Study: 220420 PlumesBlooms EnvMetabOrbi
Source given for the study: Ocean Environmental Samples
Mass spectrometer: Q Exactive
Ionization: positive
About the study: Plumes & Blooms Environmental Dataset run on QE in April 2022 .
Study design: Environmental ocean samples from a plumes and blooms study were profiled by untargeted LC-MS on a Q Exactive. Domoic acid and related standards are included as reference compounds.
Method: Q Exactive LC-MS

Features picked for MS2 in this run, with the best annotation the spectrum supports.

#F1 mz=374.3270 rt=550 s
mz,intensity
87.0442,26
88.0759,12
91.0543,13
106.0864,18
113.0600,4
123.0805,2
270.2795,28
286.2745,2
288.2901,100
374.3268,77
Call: Ion formula probably C21H44NO4+. Confidence 0.80.
Fragment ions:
87.0442 C4H7O2+
88.0759 C4H10NO+
91.0543 C7H7+
106.0864 C4H12NO2+
270.2795 C17H36NO+ (C4H8O3 lost)
288.2901 C17H38NO2+ (C4H6O2 lost)
374.3268 C21H44NO4+ (precursor)

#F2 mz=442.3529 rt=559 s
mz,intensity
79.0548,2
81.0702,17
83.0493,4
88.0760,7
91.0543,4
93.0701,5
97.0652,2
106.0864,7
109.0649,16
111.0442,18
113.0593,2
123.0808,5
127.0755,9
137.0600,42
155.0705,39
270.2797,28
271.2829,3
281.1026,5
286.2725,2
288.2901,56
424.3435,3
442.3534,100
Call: Formula C25H47NO5 ([M+H]+), rings plus double bonds: 3. No structure assigned.
Fragment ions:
79.0548 C6H7+
81.0702 C6H9+
83.0493 C5H7O+
88.0760 C4H10NO+
91.0543 C7H7+
93.0701 C7H9+
97.0652 C6H9O+
106.0864 C4H12NO2+
109.0649 C7H9O+
111.0442 C6H7O2+
127.0755 C7H11O2+
137.0600 C8H9O2+
155.0705 C8H11O3+
270.2797 C17H36NO+ (C8H12O4 lost)
288.2901 C17H38NO2+ (C8H10O3 lost)
424.3435 C25H46NO4+ (H2O lost)
442.3534 C25H48NO5+ (precursor)

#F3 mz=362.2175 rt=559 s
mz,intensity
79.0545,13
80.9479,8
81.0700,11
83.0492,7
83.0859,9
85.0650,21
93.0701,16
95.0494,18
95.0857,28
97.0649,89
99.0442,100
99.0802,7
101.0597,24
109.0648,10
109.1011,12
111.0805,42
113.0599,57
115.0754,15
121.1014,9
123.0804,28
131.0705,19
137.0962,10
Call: The ion is C17H32NO7+. Confidence 0.96.
Fragment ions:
79.0545 C6H7+
81.0700 C6H9+
83.0492 C5H7O+
83.0859 C6H11+
85.0650 C5H9O+
93.0701 C7H9+
95.0494 C6H7O+
95.0857 C7H11+
97.0649 C6H9O+
99.0442 C5H7O2+
99.0802 C6H11O+
101.0597 C5H9O2+
109.0648 C7H9O+
109.1011 C8H13+
111.0805 C7H11O+
113.0599 C6H9O2+
115.0754 C6H11O2+
121.1014 C9H13+
131.0705 C6H11O3+
137.0962 C9H13O+

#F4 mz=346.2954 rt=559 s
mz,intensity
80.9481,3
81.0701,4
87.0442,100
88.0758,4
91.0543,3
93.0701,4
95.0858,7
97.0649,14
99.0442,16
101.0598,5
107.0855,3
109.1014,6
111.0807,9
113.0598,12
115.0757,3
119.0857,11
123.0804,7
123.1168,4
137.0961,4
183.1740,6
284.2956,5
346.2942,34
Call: Ion formula probably C19H40NO4+. Confidence 0.81.
Fragment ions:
81.0701 C6H9+
87.0442 C4H7O2+
95.0858 C7H11+
97.0649 C6H9O+
99.0442 C5H7O2+
101.0598 C5H9O2+
109.1014 C8H13+
111.0807 C7H11O+
113.0598 C6H9O2+
119.0857 C9H11+
123.1168 C9H15+
183.1740 C12H23O+ (C7H17NO3 lost)
284.2956 C18H38NO+ (CH2O3 lost)
346.2942 C19H40NO4+ (precursor)

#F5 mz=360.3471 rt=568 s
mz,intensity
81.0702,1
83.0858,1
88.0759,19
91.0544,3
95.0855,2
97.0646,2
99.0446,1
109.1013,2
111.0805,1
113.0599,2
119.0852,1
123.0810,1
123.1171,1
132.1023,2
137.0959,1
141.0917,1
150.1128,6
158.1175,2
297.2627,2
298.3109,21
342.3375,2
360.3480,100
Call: The ion is C21H46NO3+. Confidence 0.97.
Fragment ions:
81.0702 C6H9+
83.0858 C6H11+
88.0759 C4H10NO+
91.0544 C7H7+
95.0855 C7H11+
97.0646 C6H9O+
99.0446 C5H7O2+
109.1013 C8H13+
111.0805 C7H11O+
113.0599 C6H9O2+
119.0852 C9H11+
123.1171 C9H15+
132.1023 C6H14NO2+
137.0959 C9H13O+
141.0917 C8H13O2+
150.1128 C6H16NO3+
158.1175 C8H16NO2+
298.3109 C19H40NO+ (C2H6O2 lost)
342.3375 C21H44NO2+ (H2O lost)
360.3480 C21H46NO3+ (precursor)

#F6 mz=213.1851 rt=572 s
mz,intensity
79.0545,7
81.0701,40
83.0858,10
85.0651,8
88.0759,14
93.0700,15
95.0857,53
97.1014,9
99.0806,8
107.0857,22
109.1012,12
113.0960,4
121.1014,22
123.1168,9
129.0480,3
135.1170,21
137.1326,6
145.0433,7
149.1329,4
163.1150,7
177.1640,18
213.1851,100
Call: The ion is C13H25O2+. Confidence 1.00.
Fragment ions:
79.0545 C6H7+ (C7H18O2 lost)
81.0701 C6H9+ (C7H16O2 lost)
83.0858 C6H11+ (C7H14O2 lost)
85.0651 C5H9O+ (C8H16O lost)
93.0700 C7H9+ (C6H16O2 lost)
95.0857 C7H11+ (C6H14O2 lost)
97.1014 C7H13+ (C6H12O2 lost)
99.0806 C6H11O+ (C7H14O lost)
107.0857 C8H11+ (C5H14O2 lost)
109.1012 C8H13+ (C5H12O2 lost)
113.0960 C7H13O+ (C6H12O lost)
123.1168 C9H15+ (C4H10O2 lost)
135.1170 C10H15+ (C3H10O2 lost)
137.1326 C10H17+ (C3H8O2 lost)
149.1329 C11H17+ (C2H8O2 lost)
177.1640 C13H21+ (2 H2O lost)
213.1851 C13H25O2+ (precursor)

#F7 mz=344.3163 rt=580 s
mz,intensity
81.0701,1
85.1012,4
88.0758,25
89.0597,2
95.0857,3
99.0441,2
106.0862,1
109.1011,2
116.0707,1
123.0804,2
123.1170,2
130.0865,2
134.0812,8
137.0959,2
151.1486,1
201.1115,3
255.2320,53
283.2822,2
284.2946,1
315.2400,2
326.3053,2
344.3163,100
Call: Likely formula C20H41NO3 ([M+H]+, ion C20H42NO3+). Confidence 0.83.
Fragment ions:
85.1012 C6H13+
88.0758 C4H10NO+
95.0857 C7H11+
109.1011 C8H13+
130.0865 C6H12NO2+
134.0812 C5H12NO3+
137.0959 C9H13O+
255.2320 C16H31O2+ (C4H11NO lost)
344.3163 C20H42NO3+ (precursor)

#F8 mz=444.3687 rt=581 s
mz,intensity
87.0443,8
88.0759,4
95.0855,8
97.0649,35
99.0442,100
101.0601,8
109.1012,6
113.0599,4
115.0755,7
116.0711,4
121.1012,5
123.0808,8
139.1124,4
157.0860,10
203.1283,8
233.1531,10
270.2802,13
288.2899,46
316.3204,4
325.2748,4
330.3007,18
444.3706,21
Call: Ion formula probably C25H50NO5+. Confidence 0.82.
Fragment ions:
87.0443 C4H7O2+
88.0759 C4H10NO+
95.0855 C7H11+
97.0649 C6H9O+
99.0442 C5H7O2+
101.0601 C5H9O2+
109.1012 C8H13+
113.0599 C6H9O2+
115.0755 C6H11O2+
121.1012 C9H13+
157.0860 C8H13O3+
203.1283 C10H19O4+
233.1531 C15H21O2+
270.2802 C17H36NO+ (C8H14O4 lost)
288.2899 C17H38NO2+ (C8H12O3 lost)
330.3007 C19H40NO3+ (C6H10O2 lost)
444.3706 C25H50NO5+ (precursor)

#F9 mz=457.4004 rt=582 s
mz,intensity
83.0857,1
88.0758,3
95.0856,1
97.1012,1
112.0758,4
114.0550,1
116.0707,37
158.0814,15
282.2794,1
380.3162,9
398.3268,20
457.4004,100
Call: The ion is C26H53N2O4+. Confidence 0.99.
Fragment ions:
88.0758 C4H10NO+
112.0758 C6H10NO+
116.0707 C5H10NO2+
158.0814 C7H12NO3+
380.3162 C23H42NO3+ (C3H11NO lost)
398.3268 C23H44NO4+ (C3H9N lost)
457.4004 C26H53N2O4+ (precursor)

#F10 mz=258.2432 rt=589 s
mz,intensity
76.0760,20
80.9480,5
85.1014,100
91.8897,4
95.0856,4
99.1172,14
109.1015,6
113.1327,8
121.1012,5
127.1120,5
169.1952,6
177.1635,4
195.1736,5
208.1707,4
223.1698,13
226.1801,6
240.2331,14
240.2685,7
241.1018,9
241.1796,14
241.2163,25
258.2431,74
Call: Likely formula C15H31NO2 ([M+H]+, ion C15H32NO2+). Confidence 0.72.
Fragment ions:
76.0760 C3H10NO+ (C12H22O lost)
85.1014 C6H13+ (C9H19NO2 lost)
95.0856 C7H11+ (C8H21NO2 lost)
99.1172 C7H15+ (C8H17NO2 lost)
109.1015 C8H13+ (C7H19NO2 lost)
113.1327 C8H17+ (C7H15NO2 lost)
121.1012 C9H13+ (C6H19NO2 lost)
127.1120 C8H15O+ (C7H17NO lost)
169.1952 C12H25+ (C3H7NO2 lost)
177.1635 C13H21+ (C2H11NO2 lost)
195.1736 C13H23O+ (C2H9NO lost)
240.2331 C15H30NO+ (H2O lost)
241.2163 C15H29O2+ (NH3 lost)
258.2431 C15H32NO2+ (precursor)

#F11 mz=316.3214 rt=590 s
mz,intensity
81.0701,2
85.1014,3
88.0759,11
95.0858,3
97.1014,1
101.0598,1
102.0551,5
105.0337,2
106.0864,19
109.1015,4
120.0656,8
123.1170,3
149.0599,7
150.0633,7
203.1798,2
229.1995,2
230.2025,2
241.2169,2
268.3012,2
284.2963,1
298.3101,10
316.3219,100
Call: The ion is C19H42NO2+. Confidence 1.00.
Fragment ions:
81.0701 C6H9+
85.1014 C6H13+
95.0858 C7H11+
97.1014 C7H13+
101.0598 C5H9O2+
109.1015 C8H13+
123.1170 C9H15+ (C10H27NO2 lost)
298.3101 C19H40NO+ (H2O lost)
316.3219 C19H42NO2+ (precursor)

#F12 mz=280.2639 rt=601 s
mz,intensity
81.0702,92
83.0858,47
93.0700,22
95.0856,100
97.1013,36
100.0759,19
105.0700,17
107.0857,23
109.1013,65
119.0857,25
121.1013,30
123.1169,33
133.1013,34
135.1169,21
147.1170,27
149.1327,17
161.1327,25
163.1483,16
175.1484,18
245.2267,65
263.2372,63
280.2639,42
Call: The ion is C18H34NO+. Confidence 0.99.
Fragment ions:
81.0702 C6H9+ (C12H25NO lost)
83.0858 C6H11+ (C12H23NO lost)
93.0700 C7H9+ (C11H25NO lost)
95.0856 C7H11+ (C11H23NO lost)
97.1013 C7H13+ (C11H21NO lost)
100.0759 C5H10NO+ (C13H24 lost)
105.0700 C8H9+ (C10H25NO lost)
107.0857 C8H11+ (C10H23NO lost)
109.1013 C8H13+ (C10H21NO lost)
119.0857 C9H11+ (C9H23NO lost)
121.1013 C9H13+ (C9H21NO lost)
123.1169 C9H15+ (C9H19NO lost)
133.1013 C10H13+ (C8H21NO lost)
135.1169 C10H15+ (C8H19NO lost)
147.1170 C11H15+ (C7H19NO lost)
149.1327 C11H17+ (C7H17NO lost)
163.1483 C12H19+ (C6H15NO lost)
245.2267 C18H29+ (H2O + NH3 lost)
263.2372 C18H31O+ (NH3 lost)
280.2639 C18H34NO+ (precursor)

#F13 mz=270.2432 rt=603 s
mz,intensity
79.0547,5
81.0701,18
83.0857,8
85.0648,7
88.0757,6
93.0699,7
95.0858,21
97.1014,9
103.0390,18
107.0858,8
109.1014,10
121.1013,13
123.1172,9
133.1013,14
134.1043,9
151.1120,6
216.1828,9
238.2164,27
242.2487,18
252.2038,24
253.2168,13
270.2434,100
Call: The ion is C16H32NO2+. Confidence 1.00.
Fragment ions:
79.0547 C6H7+ (C10H25NO2 lost)
81.0701 C6H9+ (C10H23NO2 lost)
83.0857 C6H11+ (C10H21NO2 lost)
85.0648 C5H9O+ (C11H23NO lost)
88.0757 C4H10NO+ (C12H22O lost)
93.0699 C7H9+ (C9H23NO2 lost)
95.0858 C7H11+ (C9H21NO2 lost)
97.1014 C7H13+ (C9H19NO2 lost)
107.0858 C8H11+ (C8H21NO2 lost)
109.1014 C8H13+ (C8H19NO2 lost)
121.1013 C9H13+ (C7H19NO2 lost)
123.1172 C9H15+ (C7H17NO2 lost)
133.1013 C10H13+ (C6H19NO2 lost)
238.2164 C15H28NO+ (CH4O lost)
242.2487 C15H32NO+ (CO lost)
253.2168 C16H29O2+ (NH3 lost)
270.2434 C16H32NO2+ (precursor)

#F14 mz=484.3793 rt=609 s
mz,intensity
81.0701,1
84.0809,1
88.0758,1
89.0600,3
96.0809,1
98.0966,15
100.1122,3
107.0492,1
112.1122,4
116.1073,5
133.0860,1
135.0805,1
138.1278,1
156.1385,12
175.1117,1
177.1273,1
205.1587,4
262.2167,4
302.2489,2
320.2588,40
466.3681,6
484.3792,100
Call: The ion is C31H50NO3+. Confidence 0.99.
Fragment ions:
98.0966 C6H12N+
100.1122 C6H14N+
112.1122 C7H14N+
116.1073 C6H14NO+
156.1385 C9H18NO+
205.1587 C14H21O+
262.2167 C17H28NO+
302.2489 C20H32NO+ (C11H18O2 lost)
320.2588 C20H34NO2+ (C11H16O lost)
466.3681 C31H48NO2+ (H2O lost)
484.3792 C31H50NO3+ (precursor)

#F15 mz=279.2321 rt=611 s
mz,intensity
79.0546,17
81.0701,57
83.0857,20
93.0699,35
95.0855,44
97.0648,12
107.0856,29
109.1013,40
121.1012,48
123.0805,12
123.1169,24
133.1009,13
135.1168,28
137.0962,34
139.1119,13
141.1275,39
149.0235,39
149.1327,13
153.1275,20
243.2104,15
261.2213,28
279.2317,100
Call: The ion is C18H31O2+. Confidence 1.00.
Fragment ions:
79.0546 C6H7+
81.0701 C6H9+ (C12H22O2 lost)
83.0857 C6H11+ (C12H20O2 lost)
93.0699 C7H9+ (C11H22O2 lost)
95.0855 C7H11+ (C11H20O2 lost)
97.0648 C6H9O+ (C12H22O lost)
107.0856 C8H11+ (C10H20O2 lost)
109.1013 C8H13+ (C10H18O2 lost)
121.1012 C9H13+ (C9H18O2 lost)
123.1169 C9H15+ (C9H16O2 lost)
133.1009 C10H13+ (C8H18O2 lost)
135.1168 C10H15+ (C8H16O2 lost)
137.0962 C9H13O+ (C9H18O lost)
139.1119 C9H15O+ (C9H16O lost)
141.1275 C9H17O+ (C9H14O lost)
149.1327 C11H17+ (C7H14O2 lost)
153.1275 C10H17O+ (C8H14O lost)
243.2104 C18H27+ (2 H2O lost)
261.2213 C18H29O+ (H2O lost)
279.2317 C18H31O2+ (precursor)

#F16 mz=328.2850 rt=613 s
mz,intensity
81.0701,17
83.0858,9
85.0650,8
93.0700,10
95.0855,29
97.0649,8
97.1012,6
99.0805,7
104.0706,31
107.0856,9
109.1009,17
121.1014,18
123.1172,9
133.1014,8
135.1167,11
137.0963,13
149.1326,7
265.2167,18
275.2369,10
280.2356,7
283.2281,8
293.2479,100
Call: The ion is C19H38NO3+. Confidence 1.00.
Fragment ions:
81.0701 C6H9+
83.0858 C6H11+
85.0650 C5H9O+
93.0700 C7H9+
95.0855 C7H11+
97.0649 C6H9O+
97.1012 C7H13+
99.0805 C6H11O+
107.0856 C8H11+
109.1009 C8H13+
121.1014 C9H13+
123.1172 C9H15+
133.1014 C10H13+ (C9H25NO3 lost)
135.1167 C10H15+ (C9H23NO3 lost)
137.0963 C9H13O+ (C10H25NO2 lost)
149.1326 C11H17+ (C8H21NO3 lost)
265.2167 C17H29O2+ (C2H9NO lost)
275.2369 C19H31O+ (2 H2O + NH3 lost)
283.2281 C17H31O3+ (C2H7N lost)
293.2479 C19H33O2+ (H2O + NH3 lost)

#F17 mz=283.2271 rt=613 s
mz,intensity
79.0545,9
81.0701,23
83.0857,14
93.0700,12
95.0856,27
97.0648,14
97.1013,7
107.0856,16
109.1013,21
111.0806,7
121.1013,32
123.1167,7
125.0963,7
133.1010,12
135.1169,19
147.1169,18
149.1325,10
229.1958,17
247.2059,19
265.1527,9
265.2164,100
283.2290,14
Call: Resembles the [M+H]+ spectrum of FA 18:2;O (m/z 297.2424); the precursor differs by -CH2. 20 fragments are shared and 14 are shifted. Ion C17H31O3+, neutral C17H30O3. Most simply one CH2 fewer (demethylated form or lower homolog), position undetermined. The formula is firmer than the structure.
Fragment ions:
79.0545 C6H7+
81.0701 C6H9+
83.0857 C6H11+
93.0700 C7H9+ (C10H22O3 lost)
95.0856 C7H11+ (C10H20O3 lost)
97.0648 C6H9O+ (C11H22O2 lost)
97.1013 C7H13+ (C10H18O3 lost)
107.0856 C8H11+ (C9H20O3 lost)
109.1013 C8H13+ (C9H18O3 lost)
111.0806 C7H11O+ (C10H20O2 lost)
121.1013 C9H13+ (C8H18O3 lost)
123.1167 C9H15+ (C8H16O3 lost)
125.0963 C8H13O+ (C9H18O2 lost)
133.1010 C10H13+ (C7H18O3 lost)
135.1169 C10H15+ (C7H16O3 lost)
147.1169 C11H15+ (C6H16O3 lost)
149.1325 C11H17+ (C6H14O3 lost)
229.1958 C17H25+ (3 H2O lost)
247.2059 C17H27O+ (2 H2O lost)
265.2164 C17H29O2+ (H2O lost)
283.2290 C17H31O3+ (precursor)

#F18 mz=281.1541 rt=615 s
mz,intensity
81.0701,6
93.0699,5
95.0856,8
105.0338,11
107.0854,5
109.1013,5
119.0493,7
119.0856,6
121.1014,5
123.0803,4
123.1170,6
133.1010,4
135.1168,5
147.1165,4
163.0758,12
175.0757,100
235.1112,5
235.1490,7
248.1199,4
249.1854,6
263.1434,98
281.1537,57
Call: Likely formula C19H20O2 ([M+H]+, ion C19H21O2+). Confidence 0.83.
Fragment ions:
81.0701 C6H9+
93.0699 C7H9+ (C12H12O2 lost)
95.0856 C7H11+ (C12H10O2 lost)
105.0338 C7H5O+ (C12H16O lost)
107.0854 C8H11+ (C11H10O2 lost)
109.1013 C8H13+ (C11H8O2 lost)
119.0493 C8H7O+ (C11H14O lost)
119.0856 C9H11+ (C10H10O2 lost)
121.1014 C9H13+ (C10H8O2 lost)
123.1170 C9H15+ (C10H6O2 lost)
133.1010 C10H13+ (C9H8O2 lost)
135.1168 C10H15+ (C9H6O2 lost)
147.1165 C11H15+ (C8H6O2 lost)
163.0758 C10H11O2+ (C9H10 lost)
175.0757 C11H11O2+ (C8H10 lost)
235.1112 C17H15O+ (C2H6O lost)
235.1490 C18H19+ (CH2O2 lost)
263.1434 C19H19O+ (H2O lost)
281.1537 C19H21O2+ (precursor)

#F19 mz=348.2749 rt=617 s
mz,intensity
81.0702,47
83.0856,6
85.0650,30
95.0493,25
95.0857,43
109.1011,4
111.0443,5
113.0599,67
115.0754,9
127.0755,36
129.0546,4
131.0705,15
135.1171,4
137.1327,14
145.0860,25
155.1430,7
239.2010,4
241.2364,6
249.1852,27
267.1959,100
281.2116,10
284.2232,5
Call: Likely formula C18H34O5 ([M+NH4]+, ion C18H38NO5+). Confidence 0.94.
Fragment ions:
81.0702 C6H9+
83.0856 C6H11+
85.0650 C5H9O+
95.0493 C6H7O+
95.0857 C7H11+
111.0443 C6H7O2+
113.0599 C6H9O2+
115.0754 C6H11O2+
127.0755 C7H11O2+
131.0705 C6H11O3+
135.1171 C10H15+
137.1327 C10H17+
145.0860 C7H13O3+
155.1430 C10H19O+ (C8H19NO4 lost)
249.1852 C16H25O2+ (C2H13NO3 lost)
267.1959 C16H27O3+ (C2H11NO2 lost)
281.2116 C17H29O3+ (CH9NO2 lost)
284.2232 C16H30NO3+ (C2H8O2 lost)

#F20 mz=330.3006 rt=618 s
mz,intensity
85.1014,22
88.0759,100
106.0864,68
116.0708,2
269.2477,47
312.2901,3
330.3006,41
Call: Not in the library, but it fragments like Lauryl diethanolamide (CCCCCCCCCCCC(=O)N(CCO)CCO) offset by +42.0470 = +C3H6. (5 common, 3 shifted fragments) Formula C19H39NO3, [M+H]+. Probably C3H6 more (longer chain); the site is not known. Treat the relationship as a lead only.
Fragment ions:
85.1014 C6H13+
88.0759 C4H10NO+
106.0864 C4H12NO2+
269.2477 C17H33O2+ (C2H7NO lost)
312.2901 C19H38NO2+ (H2O lost)
330.3006 C19H40NO3+ (precursor)
